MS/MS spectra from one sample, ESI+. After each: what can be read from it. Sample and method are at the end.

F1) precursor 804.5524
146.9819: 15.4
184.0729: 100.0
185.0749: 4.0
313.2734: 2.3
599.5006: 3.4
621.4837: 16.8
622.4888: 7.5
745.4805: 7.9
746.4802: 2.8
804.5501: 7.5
Fragment formulas: 745.4805 C43H70O8P+, 184.0729 C5H15NO4P+. [M+H]+ of PC 38:7, C46H78NO8P. Confidence 0.94. Retention time: 6.6 min.

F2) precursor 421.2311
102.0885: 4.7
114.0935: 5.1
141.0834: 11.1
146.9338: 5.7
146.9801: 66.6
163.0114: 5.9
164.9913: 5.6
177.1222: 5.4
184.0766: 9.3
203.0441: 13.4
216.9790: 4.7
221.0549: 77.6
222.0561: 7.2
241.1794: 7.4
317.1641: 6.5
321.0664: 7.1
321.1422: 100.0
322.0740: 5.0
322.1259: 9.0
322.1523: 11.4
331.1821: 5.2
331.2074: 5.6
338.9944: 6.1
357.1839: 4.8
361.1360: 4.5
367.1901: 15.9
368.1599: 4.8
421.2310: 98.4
Fragment formulas: 321.1422 C12H27NaO6P+, 241.1794 C14H25O3+. [M+Na]+ of C18H39O7P. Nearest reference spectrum Tri(butoxyethyl)phosphate, C(COCCCC)OP(=O)(OCCOCCCC)OCCOCCCC; the fit is partial, so an isomer is as likely. Belongs to Organic phosphoric acids and derivatives. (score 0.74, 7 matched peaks). Retention time: 6.1 min.

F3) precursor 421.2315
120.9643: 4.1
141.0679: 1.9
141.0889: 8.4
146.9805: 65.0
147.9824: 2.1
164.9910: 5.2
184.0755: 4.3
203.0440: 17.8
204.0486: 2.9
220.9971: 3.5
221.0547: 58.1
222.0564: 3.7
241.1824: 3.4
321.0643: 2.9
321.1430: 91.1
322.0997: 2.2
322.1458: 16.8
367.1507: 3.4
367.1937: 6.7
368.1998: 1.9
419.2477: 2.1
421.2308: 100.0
Main product ions: 321.1430 C12H27NaO6P+, 164.9910 C2H7NaO5P+. Ion formula C18H39NaO7P+; adduct and structure open. Likely class: Organic phosphoric acids and derivatives. Confidence 1.00. Retention time: 6.2 min.

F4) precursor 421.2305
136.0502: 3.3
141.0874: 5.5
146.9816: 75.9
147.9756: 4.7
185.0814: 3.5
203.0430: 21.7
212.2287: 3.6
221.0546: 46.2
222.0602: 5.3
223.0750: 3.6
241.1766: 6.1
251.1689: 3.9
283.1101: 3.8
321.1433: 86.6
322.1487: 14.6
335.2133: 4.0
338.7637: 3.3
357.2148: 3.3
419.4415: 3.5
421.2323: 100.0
Main product ions: 321.1433 C12H27NaO6P+, 203.0430 C6H13NaO4P+, 141.0874 C6H14NaO2+. Likely formula C18H39O7P ([M+Na]+, ion C18H39NaO7P+). Likely class: Organic phosphoric acids and derivatives. Confidence 0.98. Retention time: 4.4 min.
Possible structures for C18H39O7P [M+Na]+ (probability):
  Tri(butoxyethyl)phosphate, CCCCOCCOP(=O)(OCCOCCCC)OCCOCCCC 17%
  none of these 83%

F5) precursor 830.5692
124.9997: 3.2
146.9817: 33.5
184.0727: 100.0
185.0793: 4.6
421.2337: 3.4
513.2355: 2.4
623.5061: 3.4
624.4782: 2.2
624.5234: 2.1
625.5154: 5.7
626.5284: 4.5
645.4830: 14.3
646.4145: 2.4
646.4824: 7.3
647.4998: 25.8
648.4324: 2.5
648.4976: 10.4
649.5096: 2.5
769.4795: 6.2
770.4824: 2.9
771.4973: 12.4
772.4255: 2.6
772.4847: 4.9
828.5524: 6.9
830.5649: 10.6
Assigned ions: 772.4847 C42H72NNaO8P+, 771.4973 C43H73NaO8P+. Ion formula C46H82NNaO8P+; adduct and structure open. Likely class: Glycerophospholipids. Confidence 0.94. Retention time: 7.7 min.

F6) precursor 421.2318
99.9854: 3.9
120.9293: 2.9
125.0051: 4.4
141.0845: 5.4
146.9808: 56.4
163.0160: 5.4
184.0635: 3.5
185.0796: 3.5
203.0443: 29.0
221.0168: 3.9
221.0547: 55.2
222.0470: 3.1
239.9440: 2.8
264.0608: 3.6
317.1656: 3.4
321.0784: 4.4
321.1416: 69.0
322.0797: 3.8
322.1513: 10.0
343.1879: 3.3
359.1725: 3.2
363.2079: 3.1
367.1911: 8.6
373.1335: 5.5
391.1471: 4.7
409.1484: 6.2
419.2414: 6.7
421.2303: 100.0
Fragments: 343.1879 C14H32O7P+, 321.1416 C12H27NaO6P+, 221.0168 C5H11NaO6P+. Likely formula C18H39O7P ([M+Na]+, ion C18H39NaO7P+). Likely class: Organic phosphoric acids and derivatives. Confidence 0.94. Retention time: 6.0 min.
Possible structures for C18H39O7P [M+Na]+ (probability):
  Tri(butoxyethyl)phosphate, CCCCOCCOP(=O)(OCCOCCCC)OCCOCCCC 16%
  none of these 84%

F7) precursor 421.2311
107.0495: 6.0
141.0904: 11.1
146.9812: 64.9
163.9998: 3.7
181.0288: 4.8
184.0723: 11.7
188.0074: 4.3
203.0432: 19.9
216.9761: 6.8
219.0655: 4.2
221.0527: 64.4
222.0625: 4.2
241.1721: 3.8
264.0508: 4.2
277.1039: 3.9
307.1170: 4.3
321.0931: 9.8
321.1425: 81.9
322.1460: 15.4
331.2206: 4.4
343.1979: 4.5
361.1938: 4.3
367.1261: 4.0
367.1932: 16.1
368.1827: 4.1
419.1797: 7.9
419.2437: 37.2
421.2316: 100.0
Formula C18H39O7P, ion [M+Na]+. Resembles Tri(butoxyethyl)phosphate (CCCCOCCOP(=O)(OCCOCCCC)OCCOCCCC) but not peak for peak; possibly an isomer. Belongs to Organic phosphoric acids and derivatives. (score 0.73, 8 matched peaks). Retention time: 6.2 min.

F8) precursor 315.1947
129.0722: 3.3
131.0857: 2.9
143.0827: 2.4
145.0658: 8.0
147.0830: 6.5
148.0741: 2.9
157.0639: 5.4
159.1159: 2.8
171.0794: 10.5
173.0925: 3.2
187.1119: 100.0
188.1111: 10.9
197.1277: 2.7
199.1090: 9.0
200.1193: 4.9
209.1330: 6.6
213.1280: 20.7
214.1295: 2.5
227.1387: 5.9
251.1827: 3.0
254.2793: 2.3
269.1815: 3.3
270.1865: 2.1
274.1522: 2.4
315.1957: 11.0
Fragment formulas: 213.1280 C15H17O+, 187.1119 C13H15O+. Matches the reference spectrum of 1,4a-dimethyl-9-oxo-7-propan-2-yl-3,4,10,10a-tetrahydro-2H-phenanthrene-1-carboxylic acid. Formula C20H26O3, ion [M+H]+, structure CC(C)c1ccc2c(c1)C(=O)CC1C(C)(C(=O)O)CCCC21C. (Prenol lipids). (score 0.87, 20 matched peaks). Retention time: 5.8 min.

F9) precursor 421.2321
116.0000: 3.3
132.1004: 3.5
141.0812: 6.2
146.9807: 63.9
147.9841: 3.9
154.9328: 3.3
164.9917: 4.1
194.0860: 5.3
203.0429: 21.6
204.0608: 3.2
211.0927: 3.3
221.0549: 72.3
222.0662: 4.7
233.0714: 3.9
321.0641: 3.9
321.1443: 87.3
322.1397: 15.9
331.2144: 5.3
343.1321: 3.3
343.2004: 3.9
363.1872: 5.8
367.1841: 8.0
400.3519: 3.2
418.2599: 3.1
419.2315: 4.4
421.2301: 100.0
Peaks explained: 363.1872 C15H33NaO6P+, 321.1443 C12H27NaO6P+, 203.0429 C6H13NaO4P+, 164.9917 C2H7NaO5P+. Likely formula C18H39O7P ([M+Na]+, ion C18H39NaO7P+). Likely class: Organic phosphoric acids and derivatives. Confidence 0.96. Retention time: 5.5 min.
Possible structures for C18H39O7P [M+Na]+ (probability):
  Tri(butoxyethyl)phosphate, CCCCOCCOP(=O)(OCCOCCCC)OCCOCCCC 17%
  none of these 83%

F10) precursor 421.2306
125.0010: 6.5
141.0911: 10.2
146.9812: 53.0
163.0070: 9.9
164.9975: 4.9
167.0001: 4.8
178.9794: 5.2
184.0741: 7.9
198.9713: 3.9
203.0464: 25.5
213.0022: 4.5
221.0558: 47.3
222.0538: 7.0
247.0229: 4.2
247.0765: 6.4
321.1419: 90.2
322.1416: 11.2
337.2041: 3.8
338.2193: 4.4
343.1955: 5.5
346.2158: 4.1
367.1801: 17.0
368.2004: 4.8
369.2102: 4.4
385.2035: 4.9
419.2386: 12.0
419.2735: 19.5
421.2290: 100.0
Assigned ions: 321.1419 C12H27NaO6P+, 141.0911 C8H13O2+. Tentative: Tri(butoxyethyl)phosphate (C18H39O7P, [M+Na]+), CCCCOCCOP(=O)(OCCOCCCC)OCCOCCCC, or a close isomer. (Organic acids and derivatives / Organic phosphoric acids and derivatives). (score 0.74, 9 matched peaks). Retention time: 6.8 min.

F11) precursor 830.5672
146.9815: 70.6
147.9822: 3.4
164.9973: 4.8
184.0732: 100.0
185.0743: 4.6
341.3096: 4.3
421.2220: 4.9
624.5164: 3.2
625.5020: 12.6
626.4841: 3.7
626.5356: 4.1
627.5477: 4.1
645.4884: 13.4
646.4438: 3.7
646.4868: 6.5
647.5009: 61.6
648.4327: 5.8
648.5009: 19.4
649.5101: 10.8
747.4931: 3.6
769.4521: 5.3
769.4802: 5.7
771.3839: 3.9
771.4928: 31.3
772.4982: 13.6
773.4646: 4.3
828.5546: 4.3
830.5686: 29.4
Ion formula C46H82NNaO8P+; adduct and structure open. Likely class: Glycerophospholipids. Confidence 0.94. Retention time: 8.2 min.

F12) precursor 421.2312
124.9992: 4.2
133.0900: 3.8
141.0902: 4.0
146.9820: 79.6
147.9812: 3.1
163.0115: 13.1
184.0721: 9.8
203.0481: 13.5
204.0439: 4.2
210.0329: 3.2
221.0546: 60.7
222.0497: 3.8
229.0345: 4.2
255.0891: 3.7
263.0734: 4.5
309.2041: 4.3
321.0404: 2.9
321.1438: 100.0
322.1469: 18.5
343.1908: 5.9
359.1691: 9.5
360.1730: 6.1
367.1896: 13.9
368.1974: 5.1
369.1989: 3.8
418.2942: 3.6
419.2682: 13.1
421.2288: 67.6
Fragments: 321.1438 C12H27NaO6P+, 141.0902 C8H13O2+. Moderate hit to Tri(butoxyethyl)phosphate, CCCCOCCOP(=O)(OCCOCCCC)OCCOCCCC; C18H39O7P as [M+Na]+. The formula is firmer than the structure. Compound class: Organic acids and derivatives > Organic phosphoric acids and derivatives. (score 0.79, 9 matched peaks). Retention time: 6.7 min.

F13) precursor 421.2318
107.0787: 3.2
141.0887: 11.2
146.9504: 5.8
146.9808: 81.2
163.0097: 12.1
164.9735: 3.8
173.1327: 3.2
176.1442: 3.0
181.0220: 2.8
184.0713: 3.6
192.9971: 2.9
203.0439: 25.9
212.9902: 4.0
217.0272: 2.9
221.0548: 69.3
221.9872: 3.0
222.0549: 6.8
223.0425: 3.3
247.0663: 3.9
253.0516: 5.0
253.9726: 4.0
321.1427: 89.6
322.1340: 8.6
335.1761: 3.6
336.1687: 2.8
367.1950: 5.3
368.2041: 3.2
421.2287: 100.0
Peaks explained: 321.1427 C12H27NaO6P+, 141.0887 C6H14NaO2+. Likely formula C18H39O7P ([M+Na]+, ion C18H39NaO7P+). Likely class: Organic phosphoric acids and derivatives. Confidence 0.97. Retention time: 7.3 min.
Possible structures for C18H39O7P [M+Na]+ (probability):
  Tri(butoxyethyl)phosphate, CCCCOCCOP(=O)(OCCOCCCC)OCCOCCCC 17%
  none of these 83%

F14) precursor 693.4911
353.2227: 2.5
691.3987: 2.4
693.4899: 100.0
Ion formula C38H70NaO9+; adduct and structure open. This ion alone may not settle the call. Confidence 0.97. Retention time: 8.0 min.

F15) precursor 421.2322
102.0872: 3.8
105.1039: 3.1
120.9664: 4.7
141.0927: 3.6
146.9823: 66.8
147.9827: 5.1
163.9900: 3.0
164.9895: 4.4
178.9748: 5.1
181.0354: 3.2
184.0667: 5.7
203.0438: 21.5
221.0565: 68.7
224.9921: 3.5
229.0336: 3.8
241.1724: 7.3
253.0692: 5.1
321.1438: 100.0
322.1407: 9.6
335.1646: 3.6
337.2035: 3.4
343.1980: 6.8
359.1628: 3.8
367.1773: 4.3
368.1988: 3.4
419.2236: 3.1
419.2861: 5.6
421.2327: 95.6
Fragment formulas: 343.1980 C16H33NaO4P+, 321.1438 C12H27NaO6P+, 120.9664 C2H2O4P+. Likely formula C18H39O7P ([M+Na]+, ion C18H39NaO7P+). Likely class: Organic phosphoric acids and derivatives. Confidence 0.95. Retention time: 7.3 min.
Possible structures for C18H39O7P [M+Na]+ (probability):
  Tri(butoxyethyl)phosphate, CCCCOCCOP(=O)(OCCOCCCC)OCCOCCCC 16%
  none of these 84%

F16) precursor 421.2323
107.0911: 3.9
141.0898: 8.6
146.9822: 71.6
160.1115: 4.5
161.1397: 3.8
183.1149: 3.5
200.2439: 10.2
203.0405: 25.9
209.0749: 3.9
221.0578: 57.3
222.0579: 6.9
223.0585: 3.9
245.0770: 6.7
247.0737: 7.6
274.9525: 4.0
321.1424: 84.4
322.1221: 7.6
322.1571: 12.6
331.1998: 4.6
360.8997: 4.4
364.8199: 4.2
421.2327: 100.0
Fragments: 321.1424 C12H27NaO6P+, 245.0770 C7H18O7P+, 141.0898 C8H13O2+. Likely formula C18H39O7P ([M+Na]+, ion C18H39NaO7P+). Likely class: Organic phosphoric acids and derivatives. Confidence 0.97. Retention time: 4.9 min.
Possible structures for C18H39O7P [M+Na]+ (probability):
  Tri(butoxyethyl)phosphate, CCCCOCCOP(=O)(OCCOCCCC)OCCOCCCC 17%
  none of these 83%

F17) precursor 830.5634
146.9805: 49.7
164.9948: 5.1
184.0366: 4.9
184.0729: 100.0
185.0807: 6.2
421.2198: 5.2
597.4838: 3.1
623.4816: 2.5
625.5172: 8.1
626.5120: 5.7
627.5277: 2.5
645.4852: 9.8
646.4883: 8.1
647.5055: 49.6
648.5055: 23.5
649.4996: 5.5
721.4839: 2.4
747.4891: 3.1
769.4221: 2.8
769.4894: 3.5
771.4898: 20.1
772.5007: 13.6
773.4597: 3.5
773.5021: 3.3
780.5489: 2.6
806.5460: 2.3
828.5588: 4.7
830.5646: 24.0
Fragment formulas: 771.4898 C43H73NaO8P+, 185.0807 C9H13O4+. Ion formula C46H82NNaO8P+; adduct and structure open. Likely class: Glycerophospholipids. Confidence 0.94. Retention time: 8.2 min.

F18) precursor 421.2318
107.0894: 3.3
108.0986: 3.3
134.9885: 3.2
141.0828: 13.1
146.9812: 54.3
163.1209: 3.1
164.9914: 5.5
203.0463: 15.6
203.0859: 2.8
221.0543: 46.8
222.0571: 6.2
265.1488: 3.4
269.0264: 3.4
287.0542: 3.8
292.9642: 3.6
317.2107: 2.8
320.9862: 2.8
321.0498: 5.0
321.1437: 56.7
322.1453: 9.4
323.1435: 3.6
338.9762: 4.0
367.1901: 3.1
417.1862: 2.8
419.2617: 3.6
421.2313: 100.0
Main product ions: 321.1437 C12H27NaO6P+, 164.9914 C2H7NaO5P+. Likely formula C18H39O7P ([M+Na]+, ion C18H39NaO7P+). Likely class: Organic phosphoric acids and derivatives. Confidence 0.96. Retention time: 4.9 min.
Possible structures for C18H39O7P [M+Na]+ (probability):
  Tri(butoxyethyl)phosphate, CCCCOCCOP(=O)(OCCOCCCC)OCCOCCCC 17%
  none of these 83%

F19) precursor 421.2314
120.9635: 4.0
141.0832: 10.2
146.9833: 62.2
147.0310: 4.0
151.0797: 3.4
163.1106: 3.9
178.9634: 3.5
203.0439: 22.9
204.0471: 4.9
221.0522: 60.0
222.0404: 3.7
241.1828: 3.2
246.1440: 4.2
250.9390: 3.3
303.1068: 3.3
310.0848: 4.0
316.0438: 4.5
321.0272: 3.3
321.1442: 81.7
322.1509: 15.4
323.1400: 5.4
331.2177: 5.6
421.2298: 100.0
Fragment formulas: 321.1442 C12H27NaO6P+, 163.1106 C11H15O+. Likely formula C18H39O7P ([M+Na]+, ion C18H39NaO7P+). Likely class: Organic phosphoric acids and derivatives. Confidence 0.97. Retention time: 4.4 min.
Possible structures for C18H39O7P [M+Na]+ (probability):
  Tri(butoxyethyl)phosphate, CCCCOCCOP(=O)(OCCOCCCC)OCCOCCCC 17%
  none of these 83%

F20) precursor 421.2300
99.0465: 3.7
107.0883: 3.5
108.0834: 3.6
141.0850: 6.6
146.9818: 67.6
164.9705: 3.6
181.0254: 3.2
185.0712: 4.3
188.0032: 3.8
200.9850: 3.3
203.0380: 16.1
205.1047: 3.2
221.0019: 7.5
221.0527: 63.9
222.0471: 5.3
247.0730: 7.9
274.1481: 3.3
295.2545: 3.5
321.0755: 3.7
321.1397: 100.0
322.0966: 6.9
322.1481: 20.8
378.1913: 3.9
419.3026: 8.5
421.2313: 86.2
Likely formula C18H39O7P ([M+Na]+, ion C18H39NaO7P+). Likely class: Organic phosphoric acids and derivatives. Confidence 0.96. Retention time: 7.8 min.
Possible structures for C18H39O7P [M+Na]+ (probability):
  Tri(butoxyethyl)phosphate, CCCCOCCOP(=O)(OCCOCCCC)OCCOCCCC 17%
  none of these 83%

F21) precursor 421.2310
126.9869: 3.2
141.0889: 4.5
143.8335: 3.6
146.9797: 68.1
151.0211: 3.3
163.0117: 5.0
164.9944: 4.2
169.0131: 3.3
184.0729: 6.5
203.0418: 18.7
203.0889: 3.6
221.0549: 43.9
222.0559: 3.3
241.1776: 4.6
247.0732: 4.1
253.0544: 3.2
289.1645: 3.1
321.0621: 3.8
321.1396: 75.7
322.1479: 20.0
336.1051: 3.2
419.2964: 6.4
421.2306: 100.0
Fragment formulas: 321.1396 C12H27NaO6P+, 203.0418 C6H13NaO4P+, 163.0117 C3H9NaO4P+. Likely formula C18H39O7P ([M+Na]+, ion C18H39NaO7P+). Likely class: Organic phosphoric acids and derivatives. Confidence 0.97. Retention time: 7.8 min.
Possible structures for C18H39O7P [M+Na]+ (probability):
  Tri(butoxyethyl)phosphate, CCCCOCCOP(=O)(OCCOCCCC)OCCOCCCC 17%
  none of these 83%

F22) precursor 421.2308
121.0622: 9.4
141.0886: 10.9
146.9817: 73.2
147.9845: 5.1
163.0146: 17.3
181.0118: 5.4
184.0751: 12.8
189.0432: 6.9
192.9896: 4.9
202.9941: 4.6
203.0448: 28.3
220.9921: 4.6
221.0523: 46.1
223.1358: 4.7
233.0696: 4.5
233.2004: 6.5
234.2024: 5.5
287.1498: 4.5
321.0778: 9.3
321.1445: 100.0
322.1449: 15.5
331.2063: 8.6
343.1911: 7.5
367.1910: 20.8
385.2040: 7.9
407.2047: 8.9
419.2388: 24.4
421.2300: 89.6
Main product ions: 321.1445 C12H27NaO6P+, 141.0886 C6H14NaO2+. Tentative: Tri(butoxyethyl)phosphate (C18H39O7P, [M+Na]+), CCCCOCCOP(=O)(OCCOCCCC)OCCOCCCC, or a close isomer. (Organic phosphoric acids and derivatives). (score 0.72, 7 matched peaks). Retention time: 6.2 min.

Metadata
Source given for the study: animalia
MS platform: maXis
Preparation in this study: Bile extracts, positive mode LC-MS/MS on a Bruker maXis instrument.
Material: bile
Method: positive mode LC-MS/MS, maXis
Study: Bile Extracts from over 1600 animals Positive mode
Keywords: Bile Acids, Animals, Bile Salts
Accession: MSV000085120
